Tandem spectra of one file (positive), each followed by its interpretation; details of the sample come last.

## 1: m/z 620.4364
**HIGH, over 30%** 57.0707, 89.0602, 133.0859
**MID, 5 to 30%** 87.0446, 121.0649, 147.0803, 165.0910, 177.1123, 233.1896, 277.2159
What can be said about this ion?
Likely formula C32H58O10 ([M+NH4]+, ion C32H62NO10+). It comes off at 1681 s.
Peak formulas, by exact mass: 277.2159 C18H29O2+; 233.1896 C16H25O+; 177.1123 C8H17O4+; 165.0910 C10H13O2+; 147.0803 C10H11O+; 133.0859 C6H13O3+; 121.0649 C8H9O+; 89.0602 C4H9O2+; 87.0446 C4H7O2+; 57.0707 C4H9+
Candidates for C32H58O10 [M+NH4]+, with the chance of each: Igepal CA, CC(C)(C)CC(C)(C)c1ccc(OCCOCCOCCOCCOCCOCCOCCOCCOCCO)cc1 (48%); CCCCCCCCc1ccc(OCCOCCOCCOCCOCCOCCOCCOCCOCCO)cc1 (10%); other (42%)

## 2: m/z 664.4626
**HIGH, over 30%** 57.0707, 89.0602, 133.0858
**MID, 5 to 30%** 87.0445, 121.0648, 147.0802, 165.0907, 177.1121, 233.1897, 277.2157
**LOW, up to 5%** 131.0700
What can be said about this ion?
Likely formula C34H62O11 ([M+NH4]+, ion C34H66NO11+). It comes off at 1682 s.
Peak formulas, by exact mass: 277.2157 C18H29O2+; 233.1897 C16H25O+; 177.1121 C8H17O4+; 165.0907 C10H13O2+; 147.0802 C10H11O+; 133.0858 C6H13O3+; 131.0700 C6H11O3+; 121.0648 C8H9O+; 89.0602 C4H9O2+; 87.0445 C4H7O2+; 57.0707 C4H9+
Candidates for C34H62O11 [M+NH4]+, with the chance of each: Oxtoxynol-10, CC(C)(C)CC(C)(C)c1ccc(OCCOCCOCCOCCOCCOCCOCCOCCOCCOCCO)cc1 (48%); CCCCCCCCc1ccc(OCCOCCOCCOCCOCCOCCOCCOCCOCCOCCO)cc1 (10%); other (42%)

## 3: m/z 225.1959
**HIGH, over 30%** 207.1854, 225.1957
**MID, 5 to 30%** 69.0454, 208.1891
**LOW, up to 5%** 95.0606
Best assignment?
Likely formula C13H24N2O ([M+H]+, ion C13H25N2O+). It comes off at 1683 s.
Peak formulas, by exact mass: 225.1957 precursor; 207.1854 C13H23N2+ (H2O lost); 95.0606 C5H7N2+; 69.0454 C3H5N2+
Candidates for C13H24N2O [M+H]+, with the chance of each: 1-(1H-imidazol-2-yl)decan-1-ol, CCCCCCCCCC(O)c1ncc[nH]1 (36%); 1-(1H-imidazol-2-yl)decan-2-ol, CCCCCCCCC(O)Cc1ncc[nH]1 (12%); CCCCCCCCCC(O)c1cnc[nH]1 (in silico) (4%); other (48%)

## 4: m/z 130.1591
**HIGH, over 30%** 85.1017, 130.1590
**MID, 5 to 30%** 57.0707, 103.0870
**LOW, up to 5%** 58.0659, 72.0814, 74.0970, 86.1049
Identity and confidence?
Composition C8H20N+; not identified further. Possibly formed in the source. It comes off at 1683 s.
Peak formulas, by exact mass: 130.1590 precursor; 85.1017 C6H13+ (C2H7N lost); 74.0970 C4H12N+ (C4H8 lost); 72.0814 C4H10N+ (C4H10 lost); 58.0659 C3H8N+ (C5H12 lost); 57.0707 C4H9+ (C4H11N lost)

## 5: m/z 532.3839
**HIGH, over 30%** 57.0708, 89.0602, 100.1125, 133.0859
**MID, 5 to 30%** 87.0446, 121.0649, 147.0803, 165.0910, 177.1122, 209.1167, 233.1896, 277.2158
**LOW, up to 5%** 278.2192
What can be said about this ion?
Composition C28H54NO8+; not identified further. It comes off at 1683 s.
Peak formulas, by exact mass: 277.2158 C18H29O2+; 233.1896 C16H25O+; 209.1167 C12H17O3+; 165.0910 C10H13O2+; 147.0803 C10H11O+; 121.0649 C8H9O+; 87.0446 C4H7O2+; 57.0708 C4H9+

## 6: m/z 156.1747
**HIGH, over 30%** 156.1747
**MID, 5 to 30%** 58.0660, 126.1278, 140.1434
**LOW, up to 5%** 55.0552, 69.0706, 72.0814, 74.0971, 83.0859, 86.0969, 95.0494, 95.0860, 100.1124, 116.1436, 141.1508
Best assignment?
Composition C10H22N+; not identified further. It comes off at 1684 s.
Peak formulas, by exact mass: 156.1747 precursor; 140.1434 C9H18N+ (CH4 lost); 126.1278 C8H16N+ (C2H6 lost); 116.1436 C7H18N+ (C3H4 lost); 100.1124 C6H14N+ (C4H8 lost); 86.0969 C5H12N+ (C5H10 lost); 83.0859 C6H11+ (C4H11N lost); 74.0971 C4H12N+ (C6H10 lost); 72.0814 C4H10N+ (C6H12 lost); 69.0706 C5H9+ (C5H13N lost); 58.0660 C3H8N+ (C7H14 lost); 55.0552 C4H7+
Candidates for C10H22N [M]+, with the chance of each: 1,1,4,4-tetramethylazepan-1-ium, CC1(C)CCC[N+](C)(C)CC1 (10%); 1,1,2,2,3,3-hexamethylpyrrolidin-1-ium, CC1(C)CC[N+](C)(C)C1(C)C (4%); other (86%)

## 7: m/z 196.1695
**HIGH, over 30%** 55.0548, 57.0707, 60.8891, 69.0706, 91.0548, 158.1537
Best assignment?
Composition C12H22NO+; not identified further. It comes off at 1684 s.
Peak formulas, by exact mass: 158.1537 C9H20NO+ (C3H2 lost); 91.0548 C7H7+; 69.0706 C5H9+; 57.0707 C4H9+; 55.0548 C4H7+
Candidates for C12H21NO [M+H]+, with the chance of each: N-prop-2-ynylnonanamide, C#CCNC(=O)CCCCCCCC (16%); other (84%)

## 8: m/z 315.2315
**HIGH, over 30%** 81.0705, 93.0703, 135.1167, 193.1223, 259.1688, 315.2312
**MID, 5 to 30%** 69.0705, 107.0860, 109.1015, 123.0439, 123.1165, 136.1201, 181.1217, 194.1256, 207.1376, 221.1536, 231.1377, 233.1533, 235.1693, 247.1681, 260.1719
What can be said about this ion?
Likely formula C21H30O2 ([M+H]+, ion C21H31O2+). It comes off at 1684 s.
Peak formulas, by exact mass: 315.2312 precursor; 259.1688 C17H23O2+ (C4H8 lost); 235.1693 C15H23O2+ (C6H8 lost); 233.1533 C15H21O2+ (C6H10 lost); 231.1377 C15H19O2+ (C6H12 lost); 221.1536 C14H21O2+ (C7H10 lost); 207.1376 C13H19O2+; 193.1223 C12H17O2+; 181.1217 C11H17O2+; 135.1167 C10H15+; 123.1165 C9H15+; 123.0439 C7H7O2+; 109.1015 C8H13+; 107.0860 C8H11+; 93.0703 C7H9+; 81.0705 C6H9+; 69.0705 C5H9+
Candidates for C21H30O2 [M+H]+, with the chance of each: delta9-Tetrahydrocannabinol, CCCCCc1cc(O)c2c(c1)OC(C)(C)C1CCC(C)=CC21 (21%); Cannabidiol, C=C(C)C1CCC(C)=CC1c1c(O)cc(CCCCC)cc1O (19%); Isotetrahydrocannabinol, C=C(C)C1CCC2(C)CC1c1c(O)cc(CCCCC)cc1O2 (4%); C=C(C)C1CCC=C(C)C1c1c(O)cc(CCCCC)cc1O (4%); CC=CC1CCC(C)=CC1c1c(O)cc(CCCCC)cc1O (4%); other (48%)

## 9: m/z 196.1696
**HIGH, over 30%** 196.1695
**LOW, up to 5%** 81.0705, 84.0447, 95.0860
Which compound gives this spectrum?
Composition C12H22NO+; not identified further. It comes off at 1684 s.
Peak formulas, by exact mass: 196.1695 precursor; 95.0860 C7H11+; 84.0447 C4H6NO+; 81.0705 C6H9+

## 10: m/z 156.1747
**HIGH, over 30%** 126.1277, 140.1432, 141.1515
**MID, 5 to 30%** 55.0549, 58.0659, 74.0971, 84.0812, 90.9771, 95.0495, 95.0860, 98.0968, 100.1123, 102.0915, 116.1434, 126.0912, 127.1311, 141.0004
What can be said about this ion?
Composition C10H22N+; not identified further. It comes off at 1684 s.
Peak formulas, by exact mass: 140.1432 C9H18N+ (CH4 lost); 126.1277 C8H16N+ (C2H6 lost); 116.1434 C7H18N+ (C3H4 lost); 100.1123 C6H14N+ (C4H8 lost); 98.0968 C6H12N+ (C4H10 lost); 84.0812 C5H10N+ (C5H12 lost); 74.0971 C4H12N+ (C6H10 lost); 58.0659 C3H8N+ (C7H14 lost); 55.0549 C4H7+

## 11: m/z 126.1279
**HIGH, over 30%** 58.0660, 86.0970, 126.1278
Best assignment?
Composition C8H16N+; not identified further. Possibly formed in the source. It comes off at 1685 s.
Peak formulas, by exact mass: 126.1278 precursor; 86.0970 C5H12N+ (C3H4 lost); 58.0660 C3H8N+ (C5H8 lost)

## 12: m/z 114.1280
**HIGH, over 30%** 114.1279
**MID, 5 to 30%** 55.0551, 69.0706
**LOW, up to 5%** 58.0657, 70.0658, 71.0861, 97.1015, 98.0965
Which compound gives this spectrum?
Likely formula C7H15N ([M+H]+, ion C7H16N+). It comes off at 1685 s.
Peak formulas, by exact mass: 114.1279 precursor; 98.0965 C6H12N+ (CH4 lost); 97.1015 C7H13+ (NH3 lost); 71.0861 C5H11+ (C2H5N lost); 70.0658 C4H8N+ (C3H8 lost); 69.0706 C5H9+ (C2H7N lost); 58.0657 C3H8N+ (C4H8 lost); 55.0551 C4H7+ (C3H9N lost)
Candidates for C7H15N [M+H]+, with the chance of each: Azocane, C1CCCNCCC1 (10%); 2,6-Dimethylpiperidine, CC1CCCC(C)N1 (4%); hept-6-en-1-amine, C=CCCCCCN (3%); N-ethenyl-3-methylbutan-1-amine, C=CNCCC(C)C (3%); other (80%)

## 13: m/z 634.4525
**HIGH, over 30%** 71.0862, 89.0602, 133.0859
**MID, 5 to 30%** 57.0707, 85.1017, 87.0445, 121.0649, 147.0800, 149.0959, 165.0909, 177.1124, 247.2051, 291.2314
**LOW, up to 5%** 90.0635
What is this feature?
Putatively Nonoxynol-9 (C33H60O10, [M+NH4]+): CCCCCCCCCc1ccc(OCCOCCOCCOCCOCCOCCOCCOCCOCCO)cc1. It comes off at 1686 s.
Peak formulas, by exact mass: 291.2314 C19H31O2+ (piece *CCOCCOc1ccc(CCCCCCCCC)cc1); 247.2051 C17H27O+ (piece *CCOc1ccc(CCCCCCCCC)cc1); 177.1124 C8H17O4+ (piece *CCOCCOCCOCCO); 165.0909 C10H13O2+; 149.0959 C10H13O+; 147.0800 C10H11O+; 133.0859 C6H13O3+ (piece *CCOCCOCCO); 121.0649 C8H9O+; 89.0602 C4H9O2+ (piece *CCOCCO); 87.0445 C4H7O2+; 85.1017 C6H13+ (piece *CCCCCC); 71.0862 C5H11+ (piece *CCCCC); 57.0707 C4H9+ (piece *CCCC)

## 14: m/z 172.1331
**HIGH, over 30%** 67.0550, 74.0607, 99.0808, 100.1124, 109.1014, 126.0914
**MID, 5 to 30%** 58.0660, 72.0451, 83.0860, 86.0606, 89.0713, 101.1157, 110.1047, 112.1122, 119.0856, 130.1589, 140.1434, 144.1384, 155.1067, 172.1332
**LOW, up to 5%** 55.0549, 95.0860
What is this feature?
Composition C9H18NO2+; not identified further. It comes off at 1688 s.
Peak formulas, by exact mass: 172.1332 precursor; 155.1067 C9H15O2+ (NH3 lost); 119.0856 C9H11+ (2 H2O + NH3 lost); 109.1014 C8H13+ (CH5NO2 lost); 99.0808 C6H11O+ (C3H7NO lost); 95.0860 C7H11+ (C2H7NO2 lost); 83.0860 C6H11+ (C3H7NO2 lost); 67.0550 C5H7+; 55.0549 C4H7+

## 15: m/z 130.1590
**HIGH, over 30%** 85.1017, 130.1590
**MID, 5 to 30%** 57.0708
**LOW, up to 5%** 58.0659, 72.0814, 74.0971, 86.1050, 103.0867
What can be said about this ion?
Composition C8H20N+; not identified further. It comes off at 1689 s.
Peak formulas, by exact mass: 130.1590 precursor; 85.1017 C6H13+ (C2H7N lost); 74.0971 C4H12N+ (C4H8 lost); 72.0814 C4H10N+ (C4H10 lost); 58.0659 C3H8N+ (C5H12 lost); 57.0708 C4H9+ (C4H11N lost)

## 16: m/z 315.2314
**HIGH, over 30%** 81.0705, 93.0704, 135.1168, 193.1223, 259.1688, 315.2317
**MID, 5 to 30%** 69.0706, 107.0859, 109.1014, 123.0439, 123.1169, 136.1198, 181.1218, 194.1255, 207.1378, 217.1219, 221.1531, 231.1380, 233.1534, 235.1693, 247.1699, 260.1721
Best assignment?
Likely formula C21H30O2 ([M+H]+, ion C21H31O2+). It comes off at 1690 s.
Peak formulas, by exact mass: 315.2317 precursor; 259.1688 C17H23O2+ (C4H8 lost); 247.1699 C16H23O2+ (C5H8 lost); 235.1693 C15H23O2+ (C6H8 lost); 233.1534 C15H21O2+ (C6H10 lost); 231.1380 C15H19O2+ (C6H12 lost); 221.1531 C14H21O2+ (C7H10 lost); 217.1219 C14H17O2+ (C7H14 lost); 207.1378 C13H19O2+; 193.1223 C12H17O2+; 181.1218 C11H17O2+; 135.1168 C10H15+; 123.1169 C9H15+; 123.0439 C7H7O2+; 109.1014 C8H13+; 107.0859 C8H11+; 93.0704 C7H9+; 81.0705 C6H9+; 69.0706 C5H9+
Candidates for C21H30O2 [M+H]+, with the chance of each: delta9-Tetrahydrocannabinol, CCCCCc1cc(O)c2c(c1)OC(C)(C)C1CCC(C)=CC21 (21%); Cannabidiol, C=C(C)C1CCC(C)=CC1c1c(O)cc(CCCCC)cc1O (19%); Isotetrahydrocannabinol, C=C(C)C1CCC2(C)CC1c1c(O)cc(CCCCC)cc1O2 (4%); C=C(C)C1CCC=C(C)C1c1c(O)cc(CCCCC)cc1O (4%); CC=CC1CCC(C)=CC1c1c(O)cc(CCCCC)cc1O (4%); other (48%)

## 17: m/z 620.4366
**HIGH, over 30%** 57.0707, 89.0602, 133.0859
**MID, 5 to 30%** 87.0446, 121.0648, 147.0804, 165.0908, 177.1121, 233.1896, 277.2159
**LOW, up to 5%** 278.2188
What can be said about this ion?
Likely formula C32H58O10 ([M+NH4]+, ion C32H62NO10+). It comes off at 1691 s.
Peak formulas, by exact mass: 277.2159 C18H29O2+; 233.1896 C16H25O+; 177.1121 C8H17O4+; 165.0908 C10H13O2+; 147.0804 C10H11O+; 133.0859 C6H13O3+; 121.0648 C8H9O+; 89.0602 C4H9O2+; 87.0446 C4H7O2+; 57.0707 C4H9+
Candidates for C32H58O10 [M+NH4]+, with the chance of each: Igepal CA, CC(C)(C)CC(C)(C)c1ccc(OCCOCCOCCOCCOCCOCCOCCOCCOCCO)cc1 (48%); CCCCCCCCc1ccc(OCCOCCOCCOCCOCCOCCOCCOCCOCCO)cc1 (10%); other (42%)

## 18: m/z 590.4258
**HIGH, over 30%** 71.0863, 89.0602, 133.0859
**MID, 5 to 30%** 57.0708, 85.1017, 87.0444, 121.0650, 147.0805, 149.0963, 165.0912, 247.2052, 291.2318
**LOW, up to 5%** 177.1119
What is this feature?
Likely formula C31H56O9 ([M+NH4]+, ion C31H60NO9+). Class: Phenol ethers. It comes off at 1692 s.
Peak formulas, by exact mass: 291.2318 C19H31O2+; 247.2052 C17H27O+; 165.0912 C10H13O2+; 149.0963 C10H13O+; 147.0805 C10H11O+; 121.0650 C8H9O+; 87.0444 C4H7O2+; 85.1017 C6H13+; 71.0863 C5H11+; 57.0708 C4H9+
Candidates for C31H56O9 [M+NH4]+, with the chance of each: CCCCCCCCCc1ccc(OCCOCCOCCOCCOCCOCCOCCOCCO)cc1 (42%); CCCCCCC(C)(C)c1ccc(OCCOCCOCCOCCOCCOCCOCCOCCO)cc1 (7%); CCC(C)CCC(CC)c1ccc(OCCOCCOCCOCCOCCOCCOCCOCCO)cc1 (3%); other (48%)

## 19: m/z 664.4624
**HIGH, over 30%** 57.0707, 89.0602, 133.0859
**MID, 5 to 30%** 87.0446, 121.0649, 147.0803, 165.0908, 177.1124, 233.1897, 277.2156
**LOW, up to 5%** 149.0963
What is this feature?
Likely formula C34H62O11 ([M+NH4]+, ion C34H66NO11+). It comes off at 1692 s.
Peak formulas, by exact mass: 277.2156 C18H29O2+; 233.1897 C16H25O+; 177.1124 C8H17O4+; 165.0908 C10H13O2+; 149.0963 C10H13O+; 147.0803 C10H11O+; 133.0859 C6H13O3+; 121.0649 C8H9O+; 89.0602 C4H9O2+; 87.0446 C4H7O2+; 57.0707 C4H9+
Candidates for C34H62O11 [M+NH4]+, with the chance of each: Oxtoxynol-10, CC(C)(C)CC(C)(C)c1ccc(OCCOCCOCCOCCOCCOCCOCCOCCOCCOCCO)cc1 (48%); CCCCCCCCc1ccc(OCCOCCOCCOCCOCCOCCOCCOCCOCCOCCO)cc1 (10%); other (42%)

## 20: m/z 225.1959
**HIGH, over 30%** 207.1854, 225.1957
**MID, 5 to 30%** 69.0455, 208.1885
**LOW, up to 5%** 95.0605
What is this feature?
Likely formula C13H24N2O ([M+H]+, ion C13H25N2O+). It comes off at 1693 s.
Peak formulas, by exact mass: 225.1957 precursor; 207.1854 C13H23N2+ (H2O lost); 95.0605 C5H7N2+; 69.0455 C3H5N2+
Candidates for C13H24N2O [M+H]+, with the chance of each: 1-(1H-imidazol-2-yl)decan-1-ol, CCCCCCCCCC(O)c1ncc[nH]1 (36%); 1-(1H-imidazol-2-yl)decan-2-ol, CCCCCCCCC(O)Cc1ncc[nH]1 (12%); CCCCCCCCCC(O)c1cnc[nH]1 (in silico) (4%); other (48%)

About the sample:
Species named by the depositors: Water
This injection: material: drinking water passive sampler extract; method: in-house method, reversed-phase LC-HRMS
